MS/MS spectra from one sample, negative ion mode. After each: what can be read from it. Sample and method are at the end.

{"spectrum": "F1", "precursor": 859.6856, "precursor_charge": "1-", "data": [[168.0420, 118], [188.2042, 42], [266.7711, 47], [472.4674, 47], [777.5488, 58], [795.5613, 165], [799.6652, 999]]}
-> sphingomyelin; SM 42:1;O2; C47H95N2O6P; [M+HCOO]-. It comes off at 551 s. CE 35.

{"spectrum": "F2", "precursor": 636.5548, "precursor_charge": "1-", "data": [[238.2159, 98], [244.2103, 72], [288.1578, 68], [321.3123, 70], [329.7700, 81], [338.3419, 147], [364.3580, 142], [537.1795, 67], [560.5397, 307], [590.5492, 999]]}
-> Ion formula C39H74NO5-; adduct and structure open. Estimated probability 0.99. It comes off at 539 s. CE 35.

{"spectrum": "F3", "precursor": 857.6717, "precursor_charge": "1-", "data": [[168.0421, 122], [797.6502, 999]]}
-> Lipid SM 42:2;O2 (C47H93N2O6P, [M+HCOO]-); chains and positions are not fixed. Estimated probability 1.00. It comes off at 539 s. CE 35.

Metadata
Species: Homo sapiens
Instrument: Obitrap ID-X Tribrid
Material: tibial bone
Decomposition stage: Skeletonised
Method: HILIC, negative ESI, metabolomics
Time: 219 days post-mortem
Clinical group: deceased body donor
Title: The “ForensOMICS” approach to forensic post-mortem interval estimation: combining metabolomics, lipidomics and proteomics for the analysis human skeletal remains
